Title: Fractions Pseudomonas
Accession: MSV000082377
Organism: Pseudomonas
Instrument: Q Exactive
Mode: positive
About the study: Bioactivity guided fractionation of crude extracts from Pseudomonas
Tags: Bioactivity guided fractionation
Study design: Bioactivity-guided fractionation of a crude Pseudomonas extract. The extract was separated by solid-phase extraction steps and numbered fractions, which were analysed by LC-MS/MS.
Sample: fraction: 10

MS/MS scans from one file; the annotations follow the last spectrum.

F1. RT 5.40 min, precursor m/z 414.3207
85.1012 [0.26] "C6H13+"
89.0596 [0.52]
117.0696 [0.19] "C9H9+"
121.0646 [0.79] "C8H9O+"
133.0858 [0.26]
143.0853 [0.34] "C11H11+"
144.0887 [0.29]
161.0959 [0.82] "C11H13O+"
162.0993 [0.70]
165.0909 [0.49] "C10H13O2+"
178.0319 [0.44]
236.9978 [0.36]
271.1534 [1.00] "C14H23O5+ loss of C9H21N"
294.9852 [0.53]
F2. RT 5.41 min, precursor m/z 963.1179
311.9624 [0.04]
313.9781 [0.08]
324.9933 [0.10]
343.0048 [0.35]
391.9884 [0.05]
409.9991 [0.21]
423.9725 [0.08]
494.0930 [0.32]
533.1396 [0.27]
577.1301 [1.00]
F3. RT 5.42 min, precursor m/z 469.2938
97.0647 [0.37] "C6H9O+"
129.0696 [0.59] "C10H9+"
131.0853 [0.32] "C10H11+"
143.0856 [0.32] "C11H11+"
153.1270 [0.70] "C10H17O+"
157.0647 [0.39] "C11H9O+"
181.1224 [0.81] "C11H17O2+"
237.1858 [0.57] "C15H25O2+"
251.2006 [0.67] "C16H27O2+"
291.1958 [0.39] "C18H27O3+ loss of C11H14O2"
367.0771 [0.39]
409.2735 [0.34] "C27H37O3+ loss of C2H4O2"
433.2738 [0.47] "C29H37O3+ loss of 2 H2O"
451.2852 [1.00] "C29H39O4+ loss of H2O"
F4. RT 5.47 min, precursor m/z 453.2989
131.0853 [0.09] "C10H11+"
141.0697 [0.14] "C11H9+"
153.0910 [0.09] "C9H13O2+"
167.1063 [0.11] "C10H15O2+"
169.1010 [0.30] "C13H13+"
185.0957 [0.08] "C13H13O+"
197.0958 [1.00] "C14H13O+"
199.1116 [0.12] "C14H15O+"
237.1845 [0.08] "C15H25O2+"
239.2002 [0.08] "C15H27O2+"
275.2004 [0.14] "C18H27O2+ loss of C11H14O2"
417.2785 [0.11] "C29H37O2+ loss of 2 H2O"
435.2889 [0.33] "C29H39O3+ loss of H2O"
453.2991 [0.41] "C29H41O4+ precursor"
F5. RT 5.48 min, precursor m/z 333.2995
85.1012 [0.52] "C6H13+"
89.0596 [1.00]
133.0859 [0.14]
151.0963 [0.61] "C6H15O4+ loss of C13H26"
F6. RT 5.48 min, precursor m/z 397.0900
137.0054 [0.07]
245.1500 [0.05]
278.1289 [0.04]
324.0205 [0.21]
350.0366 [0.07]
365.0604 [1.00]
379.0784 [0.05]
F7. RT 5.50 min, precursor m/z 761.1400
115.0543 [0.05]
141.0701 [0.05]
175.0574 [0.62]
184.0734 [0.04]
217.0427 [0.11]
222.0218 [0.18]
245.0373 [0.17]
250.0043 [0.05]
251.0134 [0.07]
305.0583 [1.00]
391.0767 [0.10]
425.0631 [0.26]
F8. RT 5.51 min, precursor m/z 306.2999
85.1013 [0.78] "C6H13+"
89.0597 [0.60]
99.1167 [0.09] "C7H15+"
107.0702 [1.00] "C4H11O3+ loss of C13H29N"
113.1321 [0.09] "C8H17+ loss of C9H23NO3"
289.2734 [0.18] "C17H37O3+ loss of NH3"
F9. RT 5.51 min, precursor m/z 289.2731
85.1012 [1.00] "C6H13+"
89.0597 [0.56]
107.0701 [0.60] "C4H11O3+ loss of C13H26"
F10. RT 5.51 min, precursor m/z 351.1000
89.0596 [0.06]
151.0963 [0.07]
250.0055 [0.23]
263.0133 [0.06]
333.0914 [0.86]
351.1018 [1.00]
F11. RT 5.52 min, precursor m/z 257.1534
129.0697 [0.12] "C10H9+ loss of C7H12O2"
141.0696 [0.32] "C11H9+ loss of C6H12O2"
143.0853 [0.16] "C11H11+ loss of C6H10O2"
155.0853 [0.33] "C12H11+ loss of C5H10O2"
165.0697 [0.09]
169.1010 [0.24] "C13H13+ loss of C4H8O2"
179.0853 [0.10] "C14H11+ loss of C3H10O2"
181.1009 [0.12] "C14H13+ loss of C3H8O2"
183.0809 [0.07] "C13H11O+ loss of C4H10O"
183.1165 [0.53] "C14H15+ loss of C3H6O2"
197.1321 [0.31] "C15H17+ loss of C2H4O2"
207.1166 [0.35] "C16H15+ loss of CH6O2"
225.1272 [1.00] "C16H17O+ loss of CH4O"
257.1534 [0.09] "C17H21O2+ precursor"
F12. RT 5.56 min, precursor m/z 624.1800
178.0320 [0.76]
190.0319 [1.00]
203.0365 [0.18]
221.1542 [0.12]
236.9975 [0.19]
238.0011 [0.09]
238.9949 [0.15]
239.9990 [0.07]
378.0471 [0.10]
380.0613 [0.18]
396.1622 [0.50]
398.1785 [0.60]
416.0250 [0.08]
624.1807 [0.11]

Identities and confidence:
F1 (414.3207): Ion formula C23H44NO5+; adduct and structure open. Estimated probability 0.94.
F2 (963.1179): No annotation.
F3 (469.2938): Ion formula C29H41O5+; adduct and structure open.
F4 (453.2989): Ion formula probably C29H41O4+. Estimated probability 0.87.
F5 (333.2995): Ion formula C19H41O4+; adduct and structure open. Class: Organooxygen compounds.
F6 (397.0900): No annotation.
F7 (761.1400): Not annotated.
F8 (306.2999): Ion C17H40NO3+, likely [M+NH4]+ of C17H36O3; structure open. Class: Organooxygen compounds. Estimated probability 0.94.
Candidates for C17H36O3 [M+NH4]+, with the chance of each: 2-(2-tridecoxyethoxy)ethanol, CCCCCCCCCCCCCOCCOCCO: 0.16; 2-[2-(11-methyldodecoxy)ethoxy]ethanol, CC(C)CCCCCCCCCCOCCOCCO: 0.08; CCC(C)CCCCCCCCCOCCOCCO (in silico): 0.03; not listed: 0.73
F9 (289.2731): Ion C17H37O3+, likely [M+H]+ of C17H36O3; structure open. Estimated probability 0.98.
F10 (351.1000): Unassigned.
F11 (257.1534): Ion formula C17H21O2+; adduct and structure open. Estimated probability 0.99.
F12 (624.1800): Not annotated.
